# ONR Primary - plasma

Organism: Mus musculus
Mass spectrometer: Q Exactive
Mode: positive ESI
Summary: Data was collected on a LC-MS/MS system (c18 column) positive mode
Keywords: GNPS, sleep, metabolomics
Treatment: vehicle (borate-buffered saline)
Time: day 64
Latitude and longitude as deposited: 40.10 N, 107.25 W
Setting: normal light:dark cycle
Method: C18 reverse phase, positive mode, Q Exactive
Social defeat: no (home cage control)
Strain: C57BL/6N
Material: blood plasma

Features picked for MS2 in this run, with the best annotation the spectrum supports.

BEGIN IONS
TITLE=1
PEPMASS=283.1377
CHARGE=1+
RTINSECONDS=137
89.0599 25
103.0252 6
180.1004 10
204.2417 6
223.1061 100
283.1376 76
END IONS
Unknown.

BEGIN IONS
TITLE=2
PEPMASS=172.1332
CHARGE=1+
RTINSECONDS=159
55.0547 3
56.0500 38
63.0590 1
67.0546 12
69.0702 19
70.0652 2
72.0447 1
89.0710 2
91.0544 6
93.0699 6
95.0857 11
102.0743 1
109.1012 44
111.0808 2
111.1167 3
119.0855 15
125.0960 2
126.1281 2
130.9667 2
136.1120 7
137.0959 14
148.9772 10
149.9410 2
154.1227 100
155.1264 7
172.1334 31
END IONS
Peaks explained: 154.1227 C9H16NO+, 109.1012 C8H13+, 69.0702 C5H9+, 56.0500 C3H6N+. Likely formula C9H17NO2 ([M+H]+, ion C9H18NO2+). Confidence 0.76.

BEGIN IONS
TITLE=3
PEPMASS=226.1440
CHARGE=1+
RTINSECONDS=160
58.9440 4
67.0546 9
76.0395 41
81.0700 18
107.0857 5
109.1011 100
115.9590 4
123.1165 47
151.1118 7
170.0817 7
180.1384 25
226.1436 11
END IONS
Peaks explained: 180.1384 C11H18NO+, 123.1165 C9H15+, 109.1011 C8H13+, 81.0700 C6H9+, 76.0395 C2H6NO2+, 67.0546 C5H7+. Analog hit: *N=CC(=O)O with * = one 8:1 acyl chain | [M+H]+ | delta +28.0313 | +C2H4. That gives C12H19NO3 ([M+H]+). The link is tentative.

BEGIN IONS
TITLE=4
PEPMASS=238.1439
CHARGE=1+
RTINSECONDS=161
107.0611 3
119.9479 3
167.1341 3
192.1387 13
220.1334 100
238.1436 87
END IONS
Fragments: 220.1334 C13H18NO2+, 192.1387 C12H18NO+. Likely formula C13H19NO3 ([M+H]+, ion C13H20NO3+). Confidence 0.82.

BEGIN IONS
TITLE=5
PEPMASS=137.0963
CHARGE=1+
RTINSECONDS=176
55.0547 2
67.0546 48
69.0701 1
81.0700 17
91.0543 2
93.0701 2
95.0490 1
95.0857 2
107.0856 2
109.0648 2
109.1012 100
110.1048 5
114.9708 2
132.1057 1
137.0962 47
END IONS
Assigned ions: 109.1012 C8H13+, 81.0700 C6H9+, 67.0546 C5H7+. The ion is C9H13O+. Confidence 1.00.

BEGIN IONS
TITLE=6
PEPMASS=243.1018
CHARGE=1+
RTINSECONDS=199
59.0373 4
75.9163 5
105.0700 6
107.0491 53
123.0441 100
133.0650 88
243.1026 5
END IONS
Main product ions: 133.0650 C9H9O+, 123.0441 C7H7O2+, 107.0491 C7H7O+, 105.0700 C8H9+. The ion is C15H15O3+. Likely class: Isoflavonoids. Confidence 1.00.

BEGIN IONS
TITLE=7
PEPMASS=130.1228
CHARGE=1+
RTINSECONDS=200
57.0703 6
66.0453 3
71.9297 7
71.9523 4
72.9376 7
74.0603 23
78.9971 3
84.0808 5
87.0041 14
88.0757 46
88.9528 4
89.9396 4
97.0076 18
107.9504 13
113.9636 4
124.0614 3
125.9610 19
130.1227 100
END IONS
Peaks explained: 88.0757 C4H10NO+, 74.0603 C3H8NO+. Likely formula C7H15NO ([M+H]+, ion C7H16NO+). Confidence 0.93.
Structure candidates for C7H15NO [M+H]+, most likely first: Heptanamide, CCCCCCC(N)=O, p=31%; something else, p=69%

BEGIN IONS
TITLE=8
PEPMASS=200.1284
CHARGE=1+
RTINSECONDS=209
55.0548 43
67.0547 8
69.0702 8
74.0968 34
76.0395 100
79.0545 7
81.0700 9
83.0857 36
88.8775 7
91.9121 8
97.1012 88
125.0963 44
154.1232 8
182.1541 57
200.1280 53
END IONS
Fragment formulas: 125.0963 C8H13O+, 97.1012 C7H13+, 76.0395 C2H6NO2+. The ion is C10H18NO3+. Likely class: Carboxylic acids and derivatives. Confidence 1.00.

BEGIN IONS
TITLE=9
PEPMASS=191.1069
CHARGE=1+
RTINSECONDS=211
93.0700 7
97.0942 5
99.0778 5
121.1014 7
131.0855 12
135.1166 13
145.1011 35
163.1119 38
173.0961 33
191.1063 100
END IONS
Peaks explained: 173.0961 C12H13O+, 163.1119 C11H15O+, 145.1011 C11H13+, 135.1166 C10H15+. The ion is C12H15O2+. Confidence 1.00.

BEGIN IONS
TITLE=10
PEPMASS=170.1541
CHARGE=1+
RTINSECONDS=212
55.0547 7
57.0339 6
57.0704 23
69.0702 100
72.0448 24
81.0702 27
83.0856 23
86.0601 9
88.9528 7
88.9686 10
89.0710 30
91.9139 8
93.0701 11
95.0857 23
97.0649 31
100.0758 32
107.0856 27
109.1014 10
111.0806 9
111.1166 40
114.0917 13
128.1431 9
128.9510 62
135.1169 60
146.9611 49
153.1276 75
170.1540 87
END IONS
Fragment formulas: 153.1276 C10H17O+, 135.1169 C10H15+, 111.1166 C8H15+, 69.0702 C5H9+. The ion is C10H20NO+. Confidence 1.00.

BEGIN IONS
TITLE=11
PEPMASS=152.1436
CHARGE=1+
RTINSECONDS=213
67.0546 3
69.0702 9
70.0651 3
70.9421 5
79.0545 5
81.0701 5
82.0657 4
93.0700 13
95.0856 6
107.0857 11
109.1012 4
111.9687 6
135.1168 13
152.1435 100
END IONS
Assigned ions: 135.1168 C10H15+, 107.0857 C8H11+, 93.0700 C7H9+, 69.0702 C5H9+. The ion is C10H18N+. Confidence 1.00.
Structure candidates for C10H19NO [M+H-H2O]+, most likely first: 1-amino-3,7-dimethylocta-2,6-dien-1-ol, CC(C)=CCCC(C)=CC(N)O, p=11%; something else, p=89%

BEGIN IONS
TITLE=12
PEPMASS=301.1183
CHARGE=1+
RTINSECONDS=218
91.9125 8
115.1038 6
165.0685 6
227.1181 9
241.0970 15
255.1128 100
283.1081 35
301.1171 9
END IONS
Peaks explained: 283.1081 C16H15N2O3+, 255.1128 C15H15N2O2+, 241.0970 C14H13N2O2+. Likely formula C16H16N2O4 ([M+H]+, ion C16H17N2O4+). Confidence 0.85.
Structure candidates for C16H16N2O4 [M+H]+, most likely first: C=CC1=C(C)C(=CC2=C(C)C(=CCC(=O)O)C(=O)N2)NC1=O (in silico), p=5%; C=CC1=C(C)C(=O)NC1=CC1=C(C)C(=CCC(=O)O)C(=O)N1 (in silico), p=5%; something else, p=90%

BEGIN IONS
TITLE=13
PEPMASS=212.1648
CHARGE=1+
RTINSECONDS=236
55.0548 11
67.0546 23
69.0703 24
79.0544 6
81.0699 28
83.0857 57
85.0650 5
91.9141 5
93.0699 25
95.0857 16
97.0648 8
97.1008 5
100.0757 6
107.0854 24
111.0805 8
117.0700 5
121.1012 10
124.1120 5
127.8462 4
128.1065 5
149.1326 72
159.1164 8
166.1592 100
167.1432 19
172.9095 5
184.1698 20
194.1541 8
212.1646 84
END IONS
Peaks explained: 166.1592 C11H20N+, 149.1326 C11H17+, 107.0854 C8H11+, 93.0699 C7H9+, 83.0857 C6H11+, 81.0699 C6H9+. The ion is C12H22NO2+. Confidence 1.00.
Structure candidates, most likely first: azacyclotridecane-2,13-dione, O=C1CCCCCCCCCCC(=O)N1 as [M+H]+, p=16%; 12-amino-12-oxododecanoic acid, NC(=O)CCCCCCCCCCC(=O)O as [M+H-H2O]+ (in silico), p=9%; something else, p=75%

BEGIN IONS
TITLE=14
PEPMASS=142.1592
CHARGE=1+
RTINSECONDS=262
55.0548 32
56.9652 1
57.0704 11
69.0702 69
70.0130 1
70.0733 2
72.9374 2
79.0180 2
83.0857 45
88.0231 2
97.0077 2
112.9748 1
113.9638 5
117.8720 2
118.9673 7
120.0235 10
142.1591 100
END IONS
Fragments: 83.0857 C6H11+, 69.0702 C5H9+. The ion is C9H20N+. Confidence 1.00.

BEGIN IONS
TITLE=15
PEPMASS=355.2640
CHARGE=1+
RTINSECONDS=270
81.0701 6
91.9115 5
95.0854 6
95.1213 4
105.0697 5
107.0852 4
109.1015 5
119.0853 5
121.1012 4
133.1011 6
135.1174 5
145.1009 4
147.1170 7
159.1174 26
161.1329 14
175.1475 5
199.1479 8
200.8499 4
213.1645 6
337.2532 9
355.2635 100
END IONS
Assigned ions: 337.2532 C24H33O+, 199.1479 C15H19+, 161.1329 C12H17+, 159.1174 C12H15+, 147.1170 C11H15+, 133.1011 C10H13+. The ion is C24H35O2+. Likely class: Steroids and steroid derivatives. Confidence 1.00.

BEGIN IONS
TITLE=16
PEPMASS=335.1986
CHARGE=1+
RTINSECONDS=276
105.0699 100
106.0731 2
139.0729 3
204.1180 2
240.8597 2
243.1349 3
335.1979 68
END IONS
Likely formula C19H22N6 ([M+H]+, ion C19H23N6+). Confidence 0.97.
Structure candidates for C19H22N6 [M+H]+, most likely first: 2-N,4-N-bis(2-phenylethyl)-1,3,5-triazine-2,4,6-triamine, Nc1nc(NCCc2ccccc2)nc(NCCc2ccccc2)n1, p=5%; Cc1ccccc1CNc1nc(N)nc(NCc2ccccc2C)n1 (in silico), p=5%; Cc1ccc(CNc2nc(N)nc(NCc3ccc(C)cc3)n2)cc1 (in silico), p=3%; something else, p=87%

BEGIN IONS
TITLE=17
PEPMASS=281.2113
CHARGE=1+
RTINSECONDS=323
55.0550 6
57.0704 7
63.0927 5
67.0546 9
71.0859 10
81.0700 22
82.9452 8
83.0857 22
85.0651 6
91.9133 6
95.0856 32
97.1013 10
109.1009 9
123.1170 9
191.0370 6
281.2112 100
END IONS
Fragments: 95.0856 C7H11+, 83.0857 C6H11+, 81.0700 C6H9+. The ion is C17H29O3+. Confidence 0.99.

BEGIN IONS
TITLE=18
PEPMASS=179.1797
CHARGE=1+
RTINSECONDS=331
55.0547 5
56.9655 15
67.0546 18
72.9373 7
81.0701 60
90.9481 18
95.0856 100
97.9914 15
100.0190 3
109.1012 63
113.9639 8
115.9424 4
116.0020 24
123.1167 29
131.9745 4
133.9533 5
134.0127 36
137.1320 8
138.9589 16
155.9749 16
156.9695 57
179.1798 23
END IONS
Main product ions: 123.1167 C9H15+, 109.1012 C8H13+, 95.0856 C7H11+, 81.0701 C6H9+. The ion is C13H23+. Confidence 0.97.

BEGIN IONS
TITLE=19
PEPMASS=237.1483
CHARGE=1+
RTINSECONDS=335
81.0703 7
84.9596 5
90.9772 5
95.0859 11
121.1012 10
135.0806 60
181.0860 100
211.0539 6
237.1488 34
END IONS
Fragment formulas: 181.0860 C10H13O3+, 135.0806 C9H11O+, 121.1012 C9H13+, 95.0859 C7H11+. The ion is C14H21O3+. Confidence 1.00.

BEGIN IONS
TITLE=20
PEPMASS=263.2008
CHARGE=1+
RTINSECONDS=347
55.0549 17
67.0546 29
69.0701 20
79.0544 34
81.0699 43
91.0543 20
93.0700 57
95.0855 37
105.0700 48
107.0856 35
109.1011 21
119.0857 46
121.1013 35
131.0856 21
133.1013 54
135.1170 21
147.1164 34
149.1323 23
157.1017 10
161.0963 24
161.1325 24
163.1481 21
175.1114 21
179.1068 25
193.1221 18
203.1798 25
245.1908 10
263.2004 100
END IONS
Main product ions: 133.1013 C10H13+, 119.0857 C9H11+, 105.0700 C8H9+, 95.0855 C7H11+, 93.0700 C7H9+, 81.0699 C6H9+. The ion is C17H27O2+. Confidence 1.00.
